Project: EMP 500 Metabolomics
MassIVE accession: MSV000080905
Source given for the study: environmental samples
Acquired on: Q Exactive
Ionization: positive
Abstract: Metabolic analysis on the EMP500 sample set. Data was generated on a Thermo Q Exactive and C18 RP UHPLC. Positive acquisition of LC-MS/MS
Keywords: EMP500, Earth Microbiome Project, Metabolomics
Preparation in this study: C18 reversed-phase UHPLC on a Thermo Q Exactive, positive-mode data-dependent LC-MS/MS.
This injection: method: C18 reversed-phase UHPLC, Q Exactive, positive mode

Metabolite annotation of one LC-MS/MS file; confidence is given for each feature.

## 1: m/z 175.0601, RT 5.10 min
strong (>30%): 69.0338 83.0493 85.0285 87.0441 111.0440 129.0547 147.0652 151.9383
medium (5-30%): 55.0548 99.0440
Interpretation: The ion is C7H11O5+.
Peak formulas, by exact mass: 147.0652 = C6H11O4+ (loss of CO); 129.0547 = C6H9O3+ (loss of CH2O2); 111.0440 = C6H7O2+ (loss of CH2O2 + H2O); 99.0440 = C5H7O2+ (loss of C2H4O3); 87.0441 = C4H7O2+ (loss of C3H4O3); 85.0285 = C4H5O2+ (loss of C3H6O3); 83.0493 = C5H7O+ (loss of C2H4O4); 69.0338 = C4H5O+; 55.0548 = C4H7+

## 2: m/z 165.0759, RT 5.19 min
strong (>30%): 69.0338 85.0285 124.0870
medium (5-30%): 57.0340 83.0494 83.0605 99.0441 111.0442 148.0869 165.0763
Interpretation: Ion C6H13O5+, likely [M+H]+ of C6H12O5; structure open. Class: Organooxygen compounds.
Chance of each structure: 6% 1,5-anhydro-glucitol, OCC1OCC(O)C(O)C1O as [M+H]+; 5% 2-[(1R)-1,2-dihydroxyethyl]oxolane-3,4-diol, OCC(O)C1OCC(O)C1O as [M+H]+; 4% Mannitol, OCC(O)C(O)C(O)C(O)CO as [M+H-H2O]+; 4% Arabino-2-deoxyhexose, OCC1OC(O)CC(O)C1O as [M+H]+; 81% not listed
Peak formulas, by exact mass: 165.0763 = C6H13O5+ (precursor); 111.0442 = C6H7O2+ (loss of 3 H2O); 99.0441 = C5H7O2+ (loss of CH6O3); 85.0285 = C4H5O2+ (loss of C2H8O3); 83.0494 = C5H7O+ (loss of CH6O4); 69.0338 = C4H5O+ (loss of C2H8O4); 57.0340 = C3H5O+

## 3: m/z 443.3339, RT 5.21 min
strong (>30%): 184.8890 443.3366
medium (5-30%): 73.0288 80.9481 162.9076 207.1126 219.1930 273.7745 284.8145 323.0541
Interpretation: Not annotated.

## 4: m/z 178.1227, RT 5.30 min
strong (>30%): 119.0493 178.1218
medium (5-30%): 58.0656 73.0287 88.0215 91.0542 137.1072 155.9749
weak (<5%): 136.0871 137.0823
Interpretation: The ion is C11H16NO+.
Chance of each structure for C11H16NO [M]+: 40% trimethyl(phenacyl)azanium, C[N+](C)(C)CC(=O)c1ccccc1; 14% (2-formylphenyl)methyl-trimethylazanium, C[N+](C)(C)Cc1ccccc1C=O; 10% (3-formylphenyl)methyl-trimethylazanium, C[N+](C)(C)Cc1cccc(C=O)c1; 3% (4-formylphenyl)methyl-trimethylazanium, C[N+](C)(C)Cc1ccc(C=O)cc1; 33% not listed
Peak formulas, by exact mass: 178.1218 = C11H16NO+ (precursor); 119.0493 = C8H7O+ (loss of C3H9N); 91.0542 = C7H7+ (loss of C4H9NO); 58.0656 = C3H8N+

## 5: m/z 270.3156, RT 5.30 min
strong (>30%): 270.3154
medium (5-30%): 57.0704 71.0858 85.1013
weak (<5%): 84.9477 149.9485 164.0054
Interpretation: The ion is C18H40N+. Class: Organonitrogen compounds.
Peak formulas, by exact mass: 270.3154 = C18H40N+ (precursor); 85.1013 = C6H13+; 71.0858 = C5H11+; 57.0704 = C4H9+

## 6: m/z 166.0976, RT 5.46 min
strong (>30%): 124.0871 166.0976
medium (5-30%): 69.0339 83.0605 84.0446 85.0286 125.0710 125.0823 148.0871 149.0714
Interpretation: Ion C8H12N3O+, likely [M+H]+ of C8H11N3O; structure open.
Chance of each structure for C8H11N3O [M+H]+: 9% N-(2,5-dimethylpyrimidin-4-yl)acetamide, CC(=O)Nc1nc(C)ncc1C (in silico); 4% CC(=O)Nc1cnc(C)nc1C (in silico); 4% CC(=O)Nc1nc(C)cnc1C (in silico); 83% not listed
Peak formulas, by exact mass: 166.0976 = C8H12N3O+ (precursor); 149.0714 = C8H9N2O+ (loss of NH3); 148.0871 = C8H10N3+ (loss of H2O); 125.0710 = C6H9N2O+ (loss of C2H3N); 124.0871 = C6H10N3+ (loss of C2H2O); 84.0446 = C4H6NO+ (loss of C4H6N2); 83.0605 = C4H7N2+ (loss of C4H5NO); 69.0339 = C4H5O+ (loss of C4H7N3)

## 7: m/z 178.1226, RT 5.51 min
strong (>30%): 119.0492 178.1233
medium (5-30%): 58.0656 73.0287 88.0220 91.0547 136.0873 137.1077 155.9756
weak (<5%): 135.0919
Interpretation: The ion is C11H16NO+.
Chance of each structure for C11H16NO [M]+: 40% trimethyl(phenacyl)azanium, C[N+](C)(C)CC(=O)c1ccccc1; 14% (2-formylphenyl)methyl-trimethylazanium, C[N+](C)(C)Cc1ccccc1C=O; 10% (3-formylphenyl)methyl-trimethylazanium, C[N+](C)(C)Cc1cccc(C=O)c1; 3% (4-formylphenyl)methyl-trimethylazanium, C[N+](C)(C)Cc1ccc(C=O)cc1; 33% not listed
Peak formulas, by exact mass: 178.1233 = C11H16NO+ (precursor); 119.0492 = C8H7O+ (loss of C3H9N); 91.0547 = C7H7+ (loss of C4H9NO); 58.0656 = C3H8N+

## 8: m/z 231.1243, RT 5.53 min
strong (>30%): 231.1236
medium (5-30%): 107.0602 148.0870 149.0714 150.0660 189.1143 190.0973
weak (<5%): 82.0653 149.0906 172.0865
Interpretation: The ion is C12H15N4O+.
Peak formulas, by exact mass: 231.1236 = C12H15N4O+ (precursor); 190.0973 = C10H12N3O+ (loss of C2H3N); 189.1143 = C10H13N4+ (loss of C2H2O); 172.0865 = C10H10N3+ (loss of C2H5NO); 150.0660 = C7H8N3O+ (loss of C5H7N); 149.0714 = C8H9N2O+ (loss of C4H6N2); 148.0870 = C8H10N3+ (loss of C4H5NO); 107.0602 = C6H7N2+; 82.0653 = C5H8N+
